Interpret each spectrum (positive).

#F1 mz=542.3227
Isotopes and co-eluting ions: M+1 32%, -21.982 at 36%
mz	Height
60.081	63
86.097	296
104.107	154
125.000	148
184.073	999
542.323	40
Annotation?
Lipid: LPC 20:5 (C28H48NO7P, [M+H]+). The chain is known only by its carbons and double bonds. Elutes at 228 s. Energy setting: 35.
Peak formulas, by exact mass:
542.323 = C28H49NO7P+ precursor
184.073 = C5H15NO4P+
125.000 = C2H6O4P+
104.107 = C5H14NO+
86.097 = C5H12N+
60.081 = C3H10N+

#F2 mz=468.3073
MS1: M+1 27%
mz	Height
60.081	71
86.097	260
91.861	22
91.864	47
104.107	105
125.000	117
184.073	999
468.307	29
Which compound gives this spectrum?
lysophosphatidylcholine; LPC 14:0; C22H46NO7P; [M+H]+. Elutes at 231 s. Energy setting: 35.
Peak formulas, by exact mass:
468.307 = C22H47NO7P+ precursor
184.073 = C5H15NO4P+
125.000 = C2H6O4P+
104.107 = C5H14NO+
86.097 = C5H12N+
60.081 = C3H10N+

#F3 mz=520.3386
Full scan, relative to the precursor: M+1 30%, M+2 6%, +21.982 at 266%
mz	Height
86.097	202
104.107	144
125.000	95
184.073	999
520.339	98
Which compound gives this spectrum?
LPC 18:2, C26H50NO7P, [M+H]+; lysophosphatidylcholine by its class-specific fragments. Elutes at 232 s. Energy setting: 35.
Peak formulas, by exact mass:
520.339 = C26H51NO7P+ precursor
184.073 = C5H15NO4P+
125.000 = C2H6O4P+
104.107 = C5H14NO+
86.097 = C5H12N+

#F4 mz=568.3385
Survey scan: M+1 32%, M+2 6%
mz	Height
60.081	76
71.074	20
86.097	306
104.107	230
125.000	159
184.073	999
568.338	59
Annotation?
lysophosphatidylcholine; LPC 22:6; C30H50NO7P; [M+H]+. Elutes at 234 s. Energy setting: 35.
Peak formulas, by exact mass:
568.338 = C30H51NO7P+ precursor
184.073 = C5H15NO4P+
125.000 = C2H6O4P+
104.107 = C5H14NO+
86.097 = C5H12N+
60.081 = C3H10N+

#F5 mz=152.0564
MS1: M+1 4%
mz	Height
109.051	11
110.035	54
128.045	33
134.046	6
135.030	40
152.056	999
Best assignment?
Neutral formula C5H5N5O ([M+H]+); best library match guanine, SMILES c1(N)nc(=O)c2[nH]cnc2[nH]1. Belongs to Imidazopyrimidines. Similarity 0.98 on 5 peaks. Elutes at 236 s. Energy setting: 35.
Peak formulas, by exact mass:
152.056 = C5H6N5O+ precursor
135.030 = C5H3N4O+
134.046 = C5H4N5+
110.035 = C4H4N3O+
109.051 = C4H5N4+

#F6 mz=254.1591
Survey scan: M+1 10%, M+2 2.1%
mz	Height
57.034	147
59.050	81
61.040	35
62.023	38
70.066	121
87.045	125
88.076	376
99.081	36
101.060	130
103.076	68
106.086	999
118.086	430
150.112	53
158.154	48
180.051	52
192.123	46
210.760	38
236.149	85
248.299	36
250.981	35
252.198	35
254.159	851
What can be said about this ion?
Likely formula C10H23NO6 ([M+H]+, ion C10H24NO6+). Elutes at 252 s. Energy setting: 35.
Peak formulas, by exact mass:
254.159 = C10H24NO6+ precursor
236.149 = C10H22NO5+
192.123 = C8H18NO4+
158.154 = C9H20NO+
150.112 = C6H16NO3+
118.086 = C5H12NO2+
106.086 = C4H12NO2+
103.076 = C5H11O2+
101.060 = C5H9O2+
88.076 = C4H10NO+
87.045 = C4H7O2+
70.066 = C4H8N+
59.050 = C3H7O+
57.034 = C3H5O+

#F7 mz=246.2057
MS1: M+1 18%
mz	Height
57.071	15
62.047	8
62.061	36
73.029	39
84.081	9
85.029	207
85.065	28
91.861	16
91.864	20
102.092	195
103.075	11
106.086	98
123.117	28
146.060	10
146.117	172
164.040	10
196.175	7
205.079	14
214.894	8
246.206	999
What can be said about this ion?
Composition C13H28NO3+; not identified further. Elutes at 252 s. Energy setting: 35.
Ranked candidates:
CC1(C)CC(O)CC(C)(C)N1CCOCCO as [M+H]+ (in silico) (13%)
CC1(C)CC(O)CC(C)(C)[N+]1(CCO)CCO as [M]+ (4%)
CC1(C)CC(OCCO)CC(C)(C)N1CCO as [M+H]+ (3%)
other (80%)
Peak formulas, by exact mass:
246.206 = C13H28NO3+ precursor
146.117 = C7H16NO2+
123.117 = C9H15+
106.086 = C4H12NO2+
103.075 = C5H11O2+
102.092 = C5H12NO+
85.065 = C5H9O+
85.029 = C4H5O2+
84.081 = C5H10N+
73.029 = C3H5O2+
62.061 = C2H8NO+
57.071 = C4H9+

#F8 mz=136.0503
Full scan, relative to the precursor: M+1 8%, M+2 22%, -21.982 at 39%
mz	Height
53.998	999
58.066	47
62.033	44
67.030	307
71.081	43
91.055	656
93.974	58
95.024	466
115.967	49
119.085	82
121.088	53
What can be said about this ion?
Composition C6H6N3O+; not identified further. Elutes at 254 s. Energy setting: 35.
Peak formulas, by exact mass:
95.024 = C4H3N2O+
67.030 = C3H3N2+
53.998 = C2NO+

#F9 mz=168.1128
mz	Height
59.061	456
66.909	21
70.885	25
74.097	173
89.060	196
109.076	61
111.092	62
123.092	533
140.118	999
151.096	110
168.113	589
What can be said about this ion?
Composition C8H14N3O+; not identified further. Elutes at 255 s. Energy setting: 35.
Peak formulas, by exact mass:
168.113 = C8H14N3O+ precursor
140.118 = C7H14N3+
123.092 = C7H11N2+
111.092 = C6H11N2+
109.076 = C6H9N2+
74.097 = C4H12N+
59.061 = C2H7N2+

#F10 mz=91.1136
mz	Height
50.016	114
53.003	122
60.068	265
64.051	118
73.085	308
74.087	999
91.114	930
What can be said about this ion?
Unknown. Elutes at 261 s. Energy setting: 35.

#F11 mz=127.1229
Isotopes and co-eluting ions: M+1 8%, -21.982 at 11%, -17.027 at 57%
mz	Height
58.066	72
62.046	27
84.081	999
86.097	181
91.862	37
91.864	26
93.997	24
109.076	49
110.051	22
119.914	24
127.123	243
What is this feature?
Composition C7H15N2+; not identified further. Elutes at 291 s. Energy setting: 35.
Peak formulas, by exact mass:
127.123 = C7H15N2+ precursor
86.097 = C5H12N+
84.081 = C5H10N+
58.066 = C3H8N+

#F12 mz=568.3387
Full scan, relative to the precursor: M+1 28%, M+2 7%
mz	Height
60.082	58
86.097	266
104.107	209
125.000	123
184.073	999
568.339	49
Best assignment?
lysophosphatidylcholine; LPC 22:6; C30H50NO7P; [M+H]+. The chain is known only by its carbons and double bonds. Elutes at 302 s. Energy setting: 35.
Peak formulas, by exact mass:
568.339 = C30H51NO7P+ precursor
184.073 = C5H15NO4P+
125.000 = C2H6O4P+
104.107 = C5H14NO+
86.097 = C5H12N+
60.082 = C3H10N+

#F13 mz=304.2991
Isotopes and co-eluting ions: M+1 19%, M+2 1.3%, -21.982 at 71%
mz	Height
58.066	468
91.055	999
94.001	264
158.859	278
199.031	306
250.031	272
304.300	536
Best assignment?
Composition C21H38N+; not identified further. Class: Benzene and substituted derivatives. Elutes at 763 s. Energy setting: 35.
Peak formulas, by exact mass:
304.300 = C21H38N+ precursor
91.055 = C7H7+
58.066 = C3H8N+

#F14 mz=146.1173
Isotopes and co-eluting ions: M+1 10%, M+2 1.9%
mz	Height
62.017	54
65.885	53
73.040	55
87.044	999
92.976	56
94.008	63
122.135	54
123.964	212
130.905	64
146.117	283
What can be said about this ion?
Composition C7H16NO2+; not identified further. Elutes at 812 s. Energy setting: 35.
Peak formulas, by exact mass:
146.117 = C7H16NO2+ precursor
87.044 = C4H7O2+

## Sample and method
MS platform: Thermo Q Exactive Orbitrap
Study design: Retinal metabolite changes in transgenic Xenopus laevis after optic nerve crush injury, compared with sham surgery and uninjured contralateral controls. Retinas were sampled 12 and 27 days after injury, with pooled retinas per sample.
Run type: pooled QC
Sample: material: Eye tissue; chromatography: HILIC; Thermo Accucore Amide HILIC (150 x 2.1mm, 2.6um)
Data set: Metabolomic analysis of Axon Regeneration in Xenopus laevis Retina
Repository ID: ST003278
